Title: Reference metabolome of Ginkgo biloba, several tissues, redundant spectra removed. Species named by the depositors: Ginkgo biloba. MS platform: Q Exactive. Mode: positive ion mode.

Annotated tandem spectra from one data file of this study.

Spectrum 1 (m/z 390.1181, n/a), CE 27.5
(107.050, 5)[C7H7O+] (139.039, 48)[C7H7O3+] (149.060, 11)[C9H9O2+] (150.092, 10)[C9H12NO+] (151.039, 5)[C8H7O3+] (163.039, 12)[C9H7O3+] (175.039, 7)[C10H7O3+] (175.075, 4)[C11H11O2+] (177.055, 100)[C10H9O3+] (205.049, 52)[C11H9O4+] (217.050, 7)[C12H9O4+] (222.076, 49)[C11H12NO4+] (222.112, 9)[C12H16NO3+] (327.086, 9)[C18H15O6+ loss of CH5NO2]
Result: Best formula C19H19NO8 as [M+H]+; not identified further.

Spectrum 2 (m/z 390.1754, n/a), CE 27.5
(79.055, 7)[C6H7+] (85.029, 18) (91.055, 25)[C7H7+] (93.070, 12)[C7H9+] (105.070, 20)[C8H9+] (107.086, 7)[C8H11+] (119.086, 24)[C9H11+] (137.060, 6) (147.081, 26)[C10H11O+] (149.096, 20)[C10H13O+] (175.076, 11)[C11H11O2+] (193.086, 17)[C11H13O3+] (211.096, 100)[C11H15O4+] (252.124, 11)
Result: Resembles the [M+NH4]+ spectrum of Deoxyloganic acid (Not validated) (CC1CCC2C(C(=O)O)=COC(OC3OC(CO)C(O)C(O)C3O)C12, m/z 378.1759); the precursor differs by +C. Likely C17H24O9, observed as [M+NH4]+. Treat the relationship as a lead only.

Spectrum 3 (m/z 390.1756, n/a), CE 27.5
(85.029, 7)[C4H5O2+] (91.054, 4)[C7H7+] (103.055, 4)[C8H7+] (105.070, 10)[C8H9+] (118.041, 12)[C8H6O+•] (133.065, 100)[C9H9O+] (149.060, 5)[C9H9O2+] (151.075, 3)[C9H11O2+] (161.060, 47)[C10H9O2+] (167.070, 5)[C9H11O3+] (177.055, 5) (179.071, 3)[C10H11O3+] (193.086, 54)[C11H13O3+] (211.097, 19)[C11H15O4+]
Result: Tentative: Syringin (C17H24O9, [M+NH4]+), COc1cc(C=CCO)cc(OC)c1OC1OC(CO)C(O)C(O)C1O, or a close isomer.

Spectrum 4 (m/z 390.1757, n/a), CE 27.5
(69.034, 10)[C4H5O+] (91.055, 59)[C7H7+] (93.070, 11)[C7H9+] (95.050, 18)[C6H7O+] (97.029, 56)[C5H5O2+] (97.065, 18)[C6H9O+] (109.101, 34)[C8H13+] (119.086, 78)[C9H11+] (137.096, 11)[C9H13O+] (147.081, 32)[C10H11O+] (165.091, 46)[C10H13O2+] (175.075, 13)[C11H11O2+] (193.086, 28)[C11H13O3+] (211.096, 100)[C11H15O4+]
Result: C17H28NO9+; most likely C17H24O9 as [M+NH4]+. No structure assigned. Estimated probability 0.99.

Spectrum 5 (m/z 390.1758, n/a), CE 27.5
(81.070, 14)[C6H9+] (85.029, 67)[C4H5O2+] (91.055, 32)[C7H7+] (93.070, 22)[C7H9+] (97.029, 19)[C5H5O2+] (105.070, 36)[C8H9+] (119.086, 54)[C9H11+] (139.039, 14)[C7H7O3+] (145.050, 18)[C6H9O4+] (147.080, 19)[C10H11O+] (165.091, 95)[C10H13O2+] (193.086, 100)[C11H13O3+] (211.096, 93)[C11H15O4+] (252.123, 16)[C13H18NO4+]
Result: The ion is C17H28NO9+. Likely class: Organooxygen compounds. Estimated probability 1.00.

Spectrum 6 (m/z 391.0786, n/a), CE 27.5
(57.071, 7)[C4H9+] (81.905, 3) (95.907, 3) (149.023, 22)[C8H5O3+] (153.156, 4) (238.076, 4) (361.067, 16) (391.079, 100)[precursor]
Result: The ion is C20H16NaO7+. Estimated probability 0.96.

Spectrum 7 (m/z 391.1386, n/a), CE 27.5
(79.055, 70)[C6H7+] (91.055, 75)[C7H7+] (95.050, 100)[C6H7O+] (107.050, 70)[C7H7O+] (121.065, 57)[C8H9O+] (135.044, 71)[C8H7O2+] (139.075, 85)[C8H11O2+] (146.036, 54)[C9H6O2+•] (149.023, 72)[C8H5O3+] (149.060, 60)[C9H9O2+] (163.039, 61)[C9H7O3+] (167.070, 99)[C9H11O3+] (177.055, 79)[C10H9O3+] (178.062, 68)[C10H10O3+•]
Result: Formula only (level 4): C20H22O8, [M+H]+.

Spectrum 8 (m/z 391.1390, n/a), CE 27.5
(79.055, 36)[C6H7+] (95.050, 60)[C6H7O+] (107.049, 35)[C7H7O+] (119.049, 29)[C8H7O+] (121.065, 33)[C8H9O+] (135.044, 34)[C8H7O2+] (139.076, 45)[C8H11O2+] (146.036, 35)[C9H6O2+•] (149.023, 100)[C8H5O3+] (149.060, 33)[C9H9O2+] (163.039, 36)[C9H7O3+] (167.070, 50)[C9H11O3+] (177.054, 48)[C10H9O3+] (178.062, 36)[C10H10O3+•]
Result: The ion is C20H23O8+. Estimated probability 0.99.
